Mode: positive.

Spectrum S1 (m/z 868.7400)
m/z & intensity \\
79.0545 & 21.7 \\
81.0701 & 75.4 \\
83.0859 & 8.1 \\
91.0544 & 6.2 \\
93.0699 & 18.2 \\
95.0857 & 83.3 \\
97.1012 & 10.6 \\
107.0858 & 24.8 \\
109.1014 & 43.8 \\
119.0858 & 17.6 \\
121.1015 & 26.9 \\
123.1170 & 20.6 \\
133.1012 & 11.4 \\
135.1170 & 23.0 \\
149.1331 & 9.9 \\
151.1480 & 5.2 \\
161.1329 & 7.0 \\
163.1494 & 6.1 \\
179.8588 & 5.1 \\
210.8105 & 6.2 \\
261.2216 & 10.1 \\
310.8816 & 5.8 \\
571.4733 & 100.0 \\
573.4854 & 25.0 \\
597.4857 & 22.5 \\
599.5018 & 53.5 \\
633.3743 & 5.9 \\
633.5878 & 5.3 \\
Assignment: Lipid: TG 52:6 (C55H94O6, [M+NH4]+). It comes off at 21.6 min.
Assigned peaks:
  79.0545 C6H7+
  81.0701 C6H9+
  83.0859 C6H11+
  91.0544 C7H7+
  93.0699 C7H9+
  95.0857 C7H11+
  97.1012 C7H13+
  107.0858 C8H11+
  109.1014 C8H13+
  119.0858 C9H11+
  121.1015 C9H13+
  123.1170 C9H15+
  133.1012 C10H13+
  135.1170 C10H15+
  149.1331 C11H17+
  151.1480 C11H19+
  161.1329 C12H17+
  261.2216 C18H29O+
  571.4733 C37H63O4+
  573.4854 C37H65O4+
  597.4857 C39H65O4+
  599.5018 C39H67O4+

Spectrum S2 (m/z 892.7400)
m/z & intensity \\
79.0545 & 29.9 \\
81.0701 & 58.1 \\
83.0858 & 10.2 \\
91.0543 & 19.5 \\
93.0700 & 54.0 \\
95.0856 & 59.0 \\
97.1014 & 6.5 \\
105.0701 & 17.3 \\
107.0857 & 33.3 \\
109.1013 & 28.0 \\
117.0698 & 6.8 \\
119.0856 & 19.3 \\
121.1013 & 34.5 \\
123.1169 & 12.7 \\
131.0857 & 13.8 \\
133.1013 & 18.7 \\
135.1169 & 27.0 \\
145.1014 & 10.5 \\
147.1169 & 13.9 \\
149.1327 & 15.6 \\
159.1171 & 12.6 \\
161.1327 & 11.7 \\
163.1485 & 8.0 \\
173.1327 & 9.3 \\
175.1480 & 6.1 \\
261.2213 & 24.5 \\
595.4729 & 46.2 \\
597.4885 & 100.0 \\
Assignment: [M+NH4]+ of TG 54:8, C57H94O6 (rule-based lipid annotation). It comes off at 21.6 min.
Assigned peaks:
  79.0545 C6H7+
  81.0701 C6H9+
  83.0858 C6H11+
  91.0543 C7H7+
  93.0700 C7H9+
  95.0856 C7H11+
  97.1014 C7H13+
  105.0701 C8H9+
  107.0857 C8H11+
  109.1013 C8H13+
  117.0698 C9H9+
  119.0856 C9H11+
  121.1013 C9H13+
  123.1169 C9H15+
  131.0857 C10H11+
  133.1013 C10H13+
  135.1169 C10H15+
  145.1014 C11H13+
  147.1169 C11H15+
  149.1327 C11H17+
  159.1171 C12H15+
  161.1327 C12H17+
  163.1485 C12H19+
  173.1327 C13H17+
  175.1480 C13H19+
  261.2213 C18H29O+
  595.4729 C39H63O4+
  597.4885 C39H65O4+

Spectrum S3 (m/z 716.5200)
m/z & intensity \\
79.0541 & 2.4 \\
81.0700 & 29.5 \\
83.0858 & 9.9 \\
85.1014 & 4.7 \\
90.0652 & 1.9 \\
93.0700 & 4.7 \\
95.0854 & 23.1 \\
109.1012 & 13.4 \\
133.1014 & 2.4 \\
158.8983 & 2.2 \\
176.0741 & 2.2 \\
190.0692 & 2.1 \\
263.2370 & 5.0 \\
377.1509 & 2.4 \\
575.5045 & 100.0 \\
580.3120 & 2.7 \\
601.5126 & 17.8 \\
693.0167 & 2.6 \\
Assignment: [M+H]+ of PE 34:2, C39H74NO8P (rule-based lipid annotation). It comes off at 21.6 min.
Assigned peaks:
  81.0700 C6H9+
  83.0858 C6H11+
  85.1014 C6H13+
  93.0700 C7H9+
  95.0854 C7H11+
  109.1012 C8H13+
  263.2370 C18H31O+
  575.5045 C37H67O4+

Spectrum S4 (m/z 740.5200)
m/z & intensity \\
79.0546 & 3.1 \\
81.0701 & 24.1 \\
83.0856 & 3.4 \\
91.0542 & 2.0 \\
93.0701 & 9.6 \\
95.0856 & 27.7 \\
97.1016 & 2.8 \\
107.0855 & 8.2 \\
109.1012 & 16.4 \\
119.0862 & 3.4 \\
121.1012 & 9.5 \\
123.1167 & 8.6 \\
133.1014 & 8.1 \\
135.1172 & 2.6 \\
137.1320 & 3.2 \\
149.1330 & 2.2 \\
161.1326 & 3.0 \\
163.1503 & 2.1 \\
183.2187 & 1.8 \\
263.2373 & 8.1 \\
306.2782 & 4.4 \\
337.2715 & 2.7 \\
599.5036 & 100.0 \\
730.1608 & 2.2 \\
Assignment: PE 36:4, C41H74NO8P, [M+H]+; phosphatidylethanolamine by its class-specific fragments. It comes off at 21.7 min.
Assigned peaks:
  81.0701 C6H9+
  93.0701 C7H9+
  95.0856 C7H11+
  107.0855 C8H11+
  109.1012 C8H13+
  121.1012 C9H13+
  123.1167 C9H15+
  133.1014 C10H13+
  263.2373 C18H31O+
  306.2782 C20H36NO+
  599.5036 C39H67O4+

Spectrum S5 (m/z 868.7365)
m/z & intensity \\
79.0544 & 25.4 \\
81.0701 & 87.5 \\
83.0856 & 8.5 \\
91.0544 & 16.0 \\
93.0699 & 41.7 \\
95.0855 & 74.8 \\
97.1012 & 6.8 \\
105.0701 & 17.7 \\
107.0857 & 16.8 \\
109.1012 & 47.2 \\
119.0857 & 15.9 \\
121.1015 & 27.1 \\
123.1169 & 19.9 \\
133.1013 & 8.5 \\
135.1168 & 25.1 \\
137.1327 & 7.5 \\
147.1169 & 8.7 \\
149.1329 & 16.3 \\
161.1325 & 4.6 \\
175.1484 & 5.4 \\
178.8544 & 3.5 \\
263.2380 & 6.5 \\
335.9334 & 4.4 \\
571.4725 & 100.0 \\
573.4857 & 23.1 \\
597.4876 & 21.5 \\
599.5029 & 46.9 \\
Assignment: Lipid: TG 52:6 (C55H94O6, [M+NH4]+). It comes off at 21.7 min.
Assigned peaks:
  79.0544 C6H7+
  81.0701 C6H9+
  83.0856 C6H11+
  91.0544 C7H7+
  93.0699 C7H9+
  95.0855 C7H11+
  97.1012 C7H13+
  105.0701 C8H9+
  107.0857 C8H11+
  109.1012 C8H13+
  119.0857 C9H11+
  121.1015 C9H13+
  123.1169 C9H15+
  133.1013 C10H13+
  135.1168 C10H15+
  137.1327 C10H17+
  147.1169 C11H15+
  149.1329 C11H17+
  161.1325 C12H17+
  175.1484 C13H19+
  263.2380 C18H31O+
  571.4725 C37H63O4+
  573.4857 C37H65O4+
  597.4876 C39H65O4+
  599.5029 C39H67O4+

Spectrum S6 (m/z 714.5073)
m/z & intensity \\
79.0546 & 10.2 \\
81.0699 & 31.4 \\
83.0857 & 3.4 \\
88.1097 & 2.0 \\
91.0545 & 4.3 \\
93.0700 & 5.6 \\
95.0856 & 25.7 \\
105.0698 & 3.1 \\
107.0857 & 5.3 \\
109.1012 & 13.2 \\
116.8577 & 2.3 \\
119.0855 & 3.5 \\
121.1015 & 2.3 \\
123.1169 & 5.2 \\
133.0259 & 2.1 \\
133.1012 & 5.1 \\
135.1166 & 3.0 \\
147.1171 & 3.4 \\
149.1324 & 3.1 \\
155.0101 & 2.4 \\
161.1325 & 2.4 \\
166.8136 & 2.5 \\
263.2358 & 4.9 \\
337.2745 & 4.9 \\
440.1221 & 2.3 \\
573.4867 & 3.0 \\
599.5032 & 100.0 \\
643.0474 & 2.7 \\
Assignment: Ion formula C39H73NO8P+; adduct and structure open. Class: Glycerophospholipids. It comes off at 21.7 min.
Assigned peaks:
  79.0546 C6H7+
  81.0699 C6H9+
  91.0545 C7H7+
  93.0700 C7H9+
  95.0856 C7H11+
  107.0857 C8H11+
  109.1012 C8H13+
  123.1169 C9H15+
  133.1012 C10H13+
  337.2745 C21H37O3+

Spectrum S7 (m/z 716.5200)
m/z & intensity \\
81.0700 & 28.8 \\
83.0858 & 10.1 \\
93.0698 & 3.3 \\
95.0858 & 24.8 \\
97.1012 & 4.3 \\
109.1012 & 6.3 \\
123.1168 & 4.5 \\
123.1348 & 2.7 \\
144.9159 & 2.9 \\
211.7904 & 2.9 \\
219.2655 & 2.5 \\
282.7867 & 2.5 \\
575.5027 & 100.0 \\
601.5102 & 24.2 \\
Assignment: Fragments are those of a phosphatidylethanolamine. Mass fits PE 34:2, C39H74NO8P, as [M+H]+. It comes off at 21.7 min.
Assigned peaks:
  81.0700 C6H9+
  83.0858 C6H11+
  95.0858 C7H11+
  97.1012 C7H13+
  109.1012 C8H13+
  123.1168 C9H15+
  575.5027 C37H67O4+

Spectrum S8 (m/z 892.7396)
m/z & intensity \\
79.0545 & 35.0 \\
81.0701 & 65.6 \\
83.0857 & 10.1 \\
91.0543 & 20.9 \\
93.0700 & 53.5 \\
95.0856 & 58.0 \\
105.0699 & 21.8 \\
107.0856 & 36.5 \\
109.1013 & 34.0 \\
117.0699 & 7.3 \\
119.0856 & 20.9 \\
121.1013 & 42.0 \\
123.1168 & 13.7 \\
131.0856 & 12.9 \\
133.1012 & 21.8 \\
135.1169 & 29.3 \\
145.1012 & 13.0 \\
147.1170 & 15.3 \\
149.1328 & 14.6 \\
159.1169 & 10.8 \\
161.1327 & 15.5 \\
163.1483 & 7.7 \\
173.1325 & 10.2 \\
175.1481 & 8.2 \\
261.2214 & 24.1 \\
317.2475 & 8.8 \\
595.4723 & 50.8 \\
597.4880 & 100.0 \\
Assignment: [M+NH4]+ of TG 54:8, C57H94O6 (rule-based lipid annotation). It comes off at 21.7 min.
Assigned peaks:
  79.0545 C6H7+
  81.0701 C6H9+
  83.0857 C6H11+
  91.0543 C7H7+
  93.0700 C7H9+
  95.0856 C7H11+
  105.0699 C8H9+
  107.0856 C8H11+
  109.1013 C8H13+
  117.0699 C9H9+
  119.0856 C9H11+
  121.1013 C9H13+
  123.1168 C9H15+
  131.0856 C10H11+
  133.1012 C10H13+
  135.1169 C10H15+
  145.1012 C11H13+
  147.1170 C11H15+
  149.1328 C11H17+
  159.1169 C12H15+
  161.1327 C12H17+
  163.1483 C12H19+
  173.1325 C13H17+
  175.1481 C13H19+
  261.2214 C18H29O+
  317.2475 C21H33O2+
  595.4723 C39H63O4+
  597.4880 C39H65O4+

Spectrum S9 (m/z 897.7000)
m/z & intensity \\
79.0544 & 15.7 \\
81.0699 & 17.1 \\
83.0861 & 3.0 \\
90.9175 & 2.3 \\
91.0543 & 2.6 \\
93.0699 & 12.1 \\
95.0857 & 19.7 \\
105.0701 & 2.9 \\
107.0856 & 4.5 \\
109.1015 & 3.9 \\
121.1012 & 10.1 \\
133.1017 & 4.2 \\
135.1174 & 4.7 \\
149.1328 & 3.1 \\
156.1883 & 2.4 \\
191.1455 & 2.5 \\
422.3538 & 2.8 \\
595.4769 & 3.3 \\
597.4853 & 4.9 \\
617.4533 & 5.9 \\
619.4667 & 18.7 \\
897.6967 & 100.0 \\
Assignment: Ion C57H94NaO6+, likely [M+Na]+ of C57H94O6; structure open. Class: Glycerolipids. It comes off at 21.7 min.
Assigned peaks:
  79.0544 C6H7+
  81.0699 C6H9+
  83.0861 C6H11+
  91.0543 C7H7+
  93.0699 C7H9+
  95.0857 C7H11+
  105.0701 C8H9+
  107.0856 C8H11+
  109.1015 C8H13+
  121.1012 C9H13+
  133.1017 C10H13+
  135.1174 C10H15+
  149.1328 C11H17+
  617.4533 C39H62NaO4+
  897.6967 precursor

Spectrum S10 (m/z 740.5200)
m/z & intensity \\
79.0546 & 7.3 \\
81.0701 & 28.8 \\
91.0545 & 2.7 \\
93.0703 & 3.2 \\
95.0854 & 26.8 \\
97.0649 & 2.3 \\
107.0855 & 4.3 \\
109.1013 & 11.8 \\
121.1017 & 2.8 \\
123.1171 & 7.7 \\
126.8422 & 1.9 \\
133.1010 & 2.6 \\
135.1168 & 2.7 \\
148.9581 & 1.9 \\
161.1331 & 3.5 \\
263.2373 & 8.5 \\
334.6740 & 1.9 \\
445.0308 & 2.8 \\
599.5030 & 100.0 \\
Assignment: phosphatidylethanolamine; PE 36:4; C41H74NO8P; [M+H]+. Sum composition; the individual chains are not resolved. It comes off at 21.7 min.
Assigned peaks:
  79.0546 C6H7+
  81.0701 C6H9+
  95.0854 C7H11+
  107.0855 C8H11+
  109.1013 C8H13+
  123.1171 C9H15+
  263.2373 C18H31O+
  599.5030 C39H67O4+

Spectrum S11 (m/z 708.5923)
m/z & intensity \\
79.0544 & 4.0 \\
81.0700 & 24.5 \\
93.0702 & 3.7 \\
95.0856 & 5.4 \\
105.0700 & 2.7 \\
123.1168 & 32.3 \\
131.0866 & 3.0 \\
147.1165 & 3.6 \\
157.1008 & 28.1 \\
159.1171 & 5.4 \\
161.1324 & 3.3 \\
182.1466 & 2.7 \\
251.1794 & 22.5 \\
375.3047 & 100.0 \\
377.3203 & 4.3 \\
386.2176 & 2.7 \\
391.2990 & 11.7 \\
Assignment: Ion C46H78NO4+, likely [M+NH4]+ of C46H74O4; structure open. Class: Steroids and steroid derivatives. It comes off at 21.7 min.
Assigned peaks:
  81.0700 C6H9+
  95.0856 C7H11+
  123.1168 C9H15+
  157.1008 C12H13+
  159.1171 C12H15+
  251.1794 C19H23+
  375.3047 C28H39+
  377.3203 C28H41+
  391.2990 C28H39O+

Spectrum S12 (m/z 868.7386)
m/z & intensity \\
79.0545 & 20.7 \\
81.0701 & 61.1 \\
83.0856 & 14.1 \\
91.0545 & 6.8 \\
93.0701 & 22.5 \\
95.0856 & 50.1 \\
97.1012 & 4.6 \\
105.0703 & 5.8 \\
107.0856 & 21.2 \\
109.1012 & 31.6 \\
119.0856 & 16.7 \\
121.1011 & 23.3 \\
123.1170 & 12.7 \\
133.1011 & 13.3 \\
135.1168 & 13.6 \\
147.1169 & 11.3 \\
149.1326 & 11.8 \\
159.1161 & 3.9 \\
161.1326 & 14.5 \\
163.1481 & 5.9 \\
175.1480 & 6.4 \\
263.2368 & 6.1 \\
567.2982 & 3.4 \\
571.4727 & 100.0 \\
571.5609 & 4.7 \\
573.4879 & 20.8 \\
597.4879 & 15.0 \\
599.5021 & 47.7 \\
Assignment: triacylglycerol; TG 52:6; C55H94O6; [M+NH4]+. It comes off at 21.7 min.
Assigned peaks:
  79.0545 C6H7+
  81.0701 C6H9+
  83.0856 C6H11+
  91.0545 C7H7+
  93.0701 C7H9+
  95.0856 C7H11+
  97.1012 C7H13+
  105.0703 C8H9+
  107.0856 C8H11+
  109.1012 C8H13+
  119.0856 C9H11+
  121.1011 C9H13+
  123.1170 C9H15+
  133.1011 C10H13+
  135.1168 C10H15+
  147.1169 C11H15+
  149.1326 C11H17+
  161.1326 C12H17+
  163.1481 C12H19+
  175.1480 C13H19+
  263.2368 C18H31O+
  571.4727 C37H63O4+
  573.4879 C37H65O4+
  597.4879 C39H65O4+
  599.5021 C39H67O4+

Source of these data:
Sample origin: Serratia plymuthica
Instrument: Q-Exactive
Study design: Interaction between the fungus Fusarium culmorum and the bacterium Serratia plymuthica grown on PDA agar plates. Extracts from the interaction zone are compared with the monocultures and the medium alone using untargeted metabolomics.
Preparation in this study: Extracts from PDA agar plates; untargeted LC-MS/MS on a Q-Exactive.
Medium: PDA agar
Treatment: monoculture
Title: Fusarium - Serratia Interaction
